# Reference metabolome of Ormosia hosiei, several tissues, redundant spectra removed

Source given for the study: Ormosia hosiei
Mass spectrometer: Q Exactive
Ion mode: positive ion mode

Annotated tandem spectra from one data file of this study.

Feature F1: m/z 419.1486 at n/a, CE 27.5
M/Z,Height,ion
79.055,0.05,C6H7+
81.071,0.10,C6H9+
105.070,0.04,C8H9+
109.065,0.10,C7H9O+
153.055,0.04,C8H9O3+
161.024,0.05,C9H5O3+
189.128,0.04,C13H17O+
243.065,0.08,C14H11O4+
285.112,0.75,C17H17O4+
303.122,0.12,C17H19O5+
345.075,0.07,C21H13O5+ loss of C4H10O
363.086,0.17,C21H15O6+ loss of C4H8
391.155,0.04,C24H23O5+ loss of CO
419.149,1.00,C25H23O6+ (precursor)
Assignment: The ion is C25H23O6+. Confidence 0.96.

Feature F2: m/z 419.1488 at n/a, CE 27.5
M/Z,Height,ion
67.055,0.02,C5H7+
95.086,0.01,C7H11+
137.023,0.03,C7H5O3+
337.070,0.02,C19H13O6+ loss of C6H10
347.091,0.04,C21H15O5+ loss of C4H8O
349.108,0.01,C21H17O5+ loss of C4H6O
359.090,0.02,
365.102,0.06,C21H17O6+ loss of C4H6
371.091,0.03,C23H15O5+ loss of C2H8O
377.101,0.03,C22H17O6+ loss of C3H6
383.128,0.02,C25H19O4+ loss of 2 H2O
401.139,0.06,C25H21O5+ loss of H2O
404.124,0.03,C24H20O6+•
419.149,1.00,C25H23O6+ (precursor)
Assignment: The ion is C25H23O6+. Confidence 1.00.

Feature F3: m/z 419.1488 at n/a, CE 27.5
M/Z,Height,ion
121.029,0.03,C7H5O2+
213.055,0.05,C13H9O3+
295.060,0.09,C17H11O5+
303.100,0.03,
307.060,0.04,C18H11O5+
321.076,0.14,C19H13O5+ loss of C6H10O
331.097,0.11,C21H15O4+ loss of C4H8O2
335.091,0.08,C20H15O5+ loss of C5H8O
337.106,0.03,C20H17O5+ loss of C5H6O
349.107,0.26,C21H17O5+ loss of C4H6O
365.101,0.03,C21H17O6+ loss of C4H6
391.154,0.10,C24H23O5+ loss of CO
401.138,0.15,C25H21O5+ loss of H2O
419.149,1.00,C25H23O6+ (precursor)
Assignment: The ion is C25H23O6+. Class: Isoflavonoids. Confidence 1.00.

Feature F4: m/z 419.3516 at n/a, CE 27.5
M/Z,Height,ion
55.055,0.07,C4H7+
69.071,0.13,C5H9+
81.071,0.06,C6H9+
83.086,0.09,C6H11+
91.055,0.06,C7H7+
109.065,0.18,C7H9O+
137.060,0.75,C8H9O2+
151.075,0.16,C9H11O2+
155.070,0.06,C8H11O3+
165.091,0.09,C10H13O2+
179.107,0.06,C11H15O2+
193.122,0.06,C12H17O2+
401.341,0.25,C27H45O2+ loss of H2O
419.352,1.00,C27H47O3+ (precursor)
Assignment: The ion is C27H47O3+. Class: Prenol lipids. Confidence 1.00.

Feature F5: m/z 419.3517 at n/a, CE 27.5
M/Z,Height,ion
55.055,0.11,C4H7+
69.071,0.22,C5H9+
79.055,0.08,C6H7+
81.071,0.08,C6H9+
83.086,0.11,C6H11+
91.055,0.08,C7H7+
109.065,0.24,C7H9O+
125.060,0.07,C7H9O2+
137.060,0.87,C8H9O2+
151.075,0.16,C9H11O2+
155.070,0.17,C8H11O3+
165.091,0.10,C10H13O2+
401.341,0.27,C27H45O2+ loss of H2O
419.352,1.00,C27H47O3+ (precursor)
Assignment: The ion is C27H47O3+. Class: Prenol lipids. Confidence 1.00.

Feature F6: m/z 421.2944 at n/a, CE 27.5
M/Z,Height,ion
57.071,0.35,C4H9+
67.055,0.22,C5H7+
81.071,0.33,C6H9+
85.065,0.20,C5H9O+
95.086,0.28,C7H11+
107.086,0.21,C8H11+
135.080,0.22,C9H11O+
137.060,0.25,C8H9O2+
295.060,0.33,
347.258,1.00,C22H35O3+ loss of C3H6O2
349.106,0.32,
365.269,0.24,C22H37O4+ loss of C3H4O
403.154,0.53,
421.296,0.89,C25H41O5+ (precursor)
Assignment: The ion is C25H41O5+. Confidence 0.98.

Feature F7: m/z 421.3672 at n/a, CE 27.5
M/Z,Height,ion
55.055,0.16,C4H7+
57.071,0.20,C4H9+
69.071,0.30,C5H9+
71.086,0.16,C5H11+
81.071,0.17,C6H9+
83.086,0.23,C6H11+
95.086,0.13,C7H11+
97.102,0.13,C7H13+
109.102,0.13,C8H13+
125.060,0.12,C7H9O2+
137.060,0.14,C8H9O2+
139.075,0.30,C8H11O2+
403.357,0.71,C27H47O2+ loss of H2O
421.368,1.00,C27H49O3+ (precursor)
Assignment: The ion is C27H49O3+. Confidence 0.99.

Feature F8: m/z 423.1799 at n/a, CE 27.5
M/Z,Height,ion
67.055,0.05,C5H7+
81.071,0.05,C6H9+
91.055,0.03,
93.070,0.04,
95.086,0.04,C7H11+
97.029,0.04,C5H5O2+
232.088,0.05,
275.107,0.04,
295.060,0.25,C17H11O5+
303.101,0.13,C20H15O3+
331.096,0.52,
349.107,1.00,C21H17O5+ loss of C4H10O
350.111,0.05,
405.169,0.37,C25H25O5+ loss of H2O
Assignment: The ion is C25H27O6+. Confidence 1.00.
